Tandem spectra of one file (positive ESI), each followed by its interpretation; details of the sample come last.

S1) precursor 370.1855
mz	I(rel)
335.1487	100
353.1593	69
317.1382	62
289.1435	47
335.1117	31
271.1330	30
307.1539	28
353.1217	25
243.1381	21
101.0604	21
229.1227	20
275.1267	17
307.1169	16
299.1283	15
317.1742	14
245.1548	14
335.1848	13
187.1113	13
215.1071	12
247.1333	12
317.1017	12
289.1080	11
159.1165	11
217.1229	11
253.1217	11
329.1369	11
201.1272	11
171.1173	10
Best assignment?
The ion is C18H28NO7+. Eluted at 4.8 min.
Peak formulas, by exact mass: m/z 101.0604 C5H9O2+; m/z 159.1165 C12H15+; m/z 171.1173 C13H15+ (loss of C5H13NO7); m/z 187.1113 C13H15O+ (loss of C5H13NO6); m/z 201.1272 C14H17O+ (loss of C4H11NO6); m/z 217.1229 C14H17O2+ (loss of C4H11NO5); m/z 229.1227 C15H17O2+ (loss of C3H11NO5); m/z 243.1381 C16H19O2+ (loss of C2H9NO5); m/z 245.1548 C16H21O2+ (loss of C2H7NO5); m/z 247.1333 C15H19O3+ (loss of C3H9NO4); m/z 271.1330 C17H19O3+ (loss of CH9NO4); m/z 289.1080 C16H17O5+ (loss of C2H11NO2); m/z 289.1435 C17H21O4+ (loss of CH7NO3); m/z 299.1283 C18H19O4+ (loss of H9NO3); m/z 307.1539 C17H23O5+ (loss of CH5NO2); m/z 317.1382 C18H21O5+ (loss of 2 H2O + NH3); m/z 335.1487 C18H23O6+ (loss of H2O + NH3); m/z 353.1593 C18H25O7+ (loss of NH3)

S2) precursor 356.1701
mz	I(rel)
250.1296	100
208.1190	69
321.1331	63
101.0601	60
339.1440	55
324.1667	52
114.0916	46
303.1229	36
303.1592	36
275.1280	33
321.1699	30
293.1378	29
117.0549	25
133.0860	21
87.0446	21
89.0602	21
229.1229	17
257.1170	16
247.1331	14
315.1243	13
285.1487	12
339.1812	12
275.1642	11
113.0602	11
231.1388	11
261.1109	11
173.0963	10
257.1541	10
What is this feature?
The ion is C17H26NO7+. Eluted at 4.6 min.
Peak formulas, by exact mass: m/z 87.0446 C4H7O2+; m/z 89.0602 C4H9O2+; m/z 101.0601 C5H9O2+; m/z 113.0602 C6H9O2+; m/z 117.0549 C5H9O3+; m/z 133.0860 C6H13O3+; m/z 173.0963 C12H13O+ (loss of C5H13NO6); m/z 208.1190 C8H18NO5+ (loss of C9H8O2); m/z 229.1229 C15H17O2+ (loss of C2H9NO5); m/z 231.1388 C15H19O2+ (loss of C2H7NO5); m/z 247.1331 C15H19O3+ (loss of C2H7NO4); m/z 250.1296 C10H20NO6+ (loss of C7H6O); m/z 257.1170 C16H17O3+ (loss of CH9NO4); m/z 275.1280 C16H19O4+ (loss of CH7NO3); m/z 303.1229 C17H19O5+ (loss of 2 H2O + NH3); m/z 321.1331 C17H21O6+ (loss of H2O + NH3); m/z 339.1440 C17H23O7+ (loss of NH3)

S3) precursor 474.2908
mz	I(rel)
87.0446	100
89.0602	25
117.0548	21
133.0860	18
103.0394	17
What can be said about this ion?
Likely formula C20H40O11 ([M+NH4]+, ion C20H44NO11+). Class: Organooxygen compounds. Eluted at 4.7 min.
Peak formulas, by exact mass: m/z 87.0446 C4H7O2+; m/z 89.0602 C4H9O2+; m/z 103.0394 C4H7O3+; m/z 117.0548 C5H9O3+; m/z 133.0860 C6H13O3+
Chance of each structure for C20H40O11 [M+NH4]+: CC(=O)OCCOCCOCCOCCOCCOCCOCCOCCOCCO (in silico): 0.23; none of these: 0.77

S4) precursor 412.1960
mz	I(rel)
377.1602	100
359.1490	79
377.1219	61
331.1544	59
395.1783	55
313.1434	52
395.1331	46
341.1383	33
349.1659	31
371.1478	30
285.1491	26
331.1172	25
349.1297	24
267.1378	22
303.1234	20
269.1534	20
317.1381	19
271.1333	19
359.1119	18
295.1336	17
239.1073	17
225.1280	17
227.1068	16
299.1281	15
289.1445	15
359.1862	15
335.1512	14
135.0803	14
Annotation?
Likely formula C20H26O8 ([M+NH4]+, ion C20H30NO8+). Eluted at 4.7 min.
Peak formulas, by exact mass: m/z 135.0803 C9H11O+; m/z 225.1280 C16H17O+ (loss of C4H13NO7); m/z 267.1378 C18H19O2+ (loss of C2H11NO6); m/z 269.1534 C18H21O2+ (loss of C2H9NO6); m/z 271.1333 C17H19O3+ (loss of C3H11NO5); m/z 285.1491 C18H21O3+ (loss of C2H9NO5); m/z 289.1445 C17H21O4+ (loss of C3H9NO4); m/z 295.1336 C19H19O3+ (loss of CH11NO5); m/z 299.1281 C18H19O4+ (loss of C2H11NO4); m/z 303.1234 C17H19O5+ (loss of C3H11NO3); m/z 313.1434 C19H21O4+ (loss of CH9NO4); m/z 317.1381 C18H21O5+ (loss of C2H9NO3); m/z 331.1544 C19H23O5+ (loss of CH7NO3); m/z 341.1383 C20H21O5+ (loss of H9NO3); m/z 349.1297 C18H21O7+ (loss of C2H9NO); m/z 349.1659 C19H25O6+ (loss of CH5NO2); m/z 359.1490 C20H23O6+ (loss of 2 H2O + NH3); m/z 377.1602 C20H25O7+ (loss of H2O + NH3)

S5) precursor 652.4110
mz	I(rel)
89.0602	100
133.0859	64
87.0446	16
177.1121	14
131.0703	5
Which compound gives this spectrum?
C28H58O15, [M+NH4]+: HO-PEG14-OH or an isomer (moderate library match). OCCOCCOCCOCCOCCOCCOCCOCCOCCOCCOCCOCCOCCOCCO. Eluted at 4.7 min.
Peak formulas, by exact mass: m/z 87.0446 C4H7O2+; m/z 89.0602 C4H9O2+; m/z 131.0703 C6H11O3+; m/z 133.0859 C6H13O3+; m/z 177.1121 C8H17O4+

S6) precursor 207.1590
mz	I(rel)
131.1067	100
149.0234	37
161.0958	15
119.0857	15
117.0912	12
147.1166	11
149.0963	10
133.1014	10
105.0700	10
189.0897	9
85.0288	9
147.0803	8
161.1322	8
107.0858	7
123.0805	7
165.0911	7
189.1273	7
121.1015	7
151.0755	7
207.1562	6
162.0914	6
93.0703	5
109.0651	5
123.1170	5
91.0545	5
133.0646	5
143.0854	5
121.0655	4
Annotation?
Likely formula C10H22O4 ([M+H]+, ion C10H23O4+). Class: Organooxygen compounds. Eluted at 4.8 min.
Peak formulas, by exact mass: m/z 85.0288 C4H5O2+ (loss of C6H18O2); m/z 91.0545 C7H7+ (loss of C3H16O4); m/z 93.0703 C7H9+ (loss of C3H14O4); m/z 105.0700 C8H9+ (loss of C2H14O4); m/z 107.0858 C8H11+ (loss of C2H12O4); m/z 109.0651 C7H9O+ (loss of C3H14O3); m/z 117.0912 C6H13O2+ (loss of C4H10O2); m/z 119.0857 C9H11+ (loss of CH12O4); m/z 121.1015 C9H13+ (loss of CH10O4); m/z 123.0805 C8H11O+ (loss of C2H12O3); m/z 123.1170 C9H15+ (loss of CH8O4); m/z 131.1067 C7H15O2+ (loss of C3H8O2)

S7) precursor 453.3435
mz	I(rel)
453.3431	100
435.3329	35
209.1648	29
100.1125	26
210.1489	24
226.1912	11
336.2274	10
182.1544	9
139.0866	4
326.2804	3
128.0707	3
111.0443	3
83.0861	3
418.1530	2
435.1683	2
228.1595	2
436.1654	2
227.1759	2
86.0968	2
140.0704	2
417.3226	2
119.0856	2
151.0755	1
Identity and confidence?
The ion is C24H45N4O4+. Class: Lactams. Eluted at 4.6 min.
Peak formulas, by exact mass: m/z 83.0861 C6H11+; m/z 86.0968 C5H12N+; m/z 100.1125 C6H14N+; m/z 111.0443 C6H7O2+; m/z 119.0856 C9H11+; m/z 128.0707 C6H10NO2+; m/z 139.0866 C7H11N2O+; m/z 140.0704 C7H10NO2+; m/z 151.0755 C9H11O2+; m/z 182.1544 C11H20NO+; m/z 209.1648 C12H21N2O+; m/z 210.1489 C12H20NO2+; m/z 226.1912 C12H24N3O+; m/z 227.1759 C12H23N2O2+; m/z 228.1595 C12H22NO3+; m/z 326.2804 C18H36N3O2+ (loss of C6H9NO2); m/z 417.3226 C24H41N4O2+ (loss of 2 H2O); m/z 435.3329 C24H43N4O3+ (loss of H2O); m/z 453.3431 precursor

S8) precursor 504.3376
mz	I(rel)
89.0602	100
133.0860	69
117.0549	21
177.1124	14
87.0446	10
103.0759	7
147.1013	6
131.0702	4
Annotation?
Likely formula C22H46O11 ([M+NH4]+, ion C22H50NO11+). Class: Organooxygen compounds. Eluted at 4.8 min.
Peak formulas, by exact mass: m/z 87.0446 C4H7O2+; m/z 89.0602 C4H9O2+; m/z 103.0759 C5H11O2+; m/z 117.0549 C5H9O3+; m/z 131.0702 C6H11O3+; m/z 133.0860 C6H13O3+; m/z 147.1013 C7H15O3+; m/z 177.1124 C8H17O4+
Chance of each structure for C22H46O11 [M+NH4]+: CC(O)COC(C)COCCOCCOCCOCCOCCOCCOCCOCCO (in silico): 0.09; CC(CO)OCC(C)OCCOCCOCCOCCOCCOCCOCCOCCO (in silico): 0.05; none of these: 0.86

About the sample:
Source given for the study: environmental samples
Mass spectrometer: Q Exactive
Preparation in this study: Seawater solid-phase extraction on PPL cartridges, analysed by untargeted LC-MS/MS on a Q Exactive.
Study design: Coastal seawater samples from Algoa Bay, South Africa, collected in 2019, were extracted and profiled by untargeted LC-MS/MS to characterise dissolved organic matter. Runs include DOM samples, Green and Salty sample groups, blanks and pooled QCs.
Material: coastal sea water DOM
Extract: PPL solid-phase extraction
Study: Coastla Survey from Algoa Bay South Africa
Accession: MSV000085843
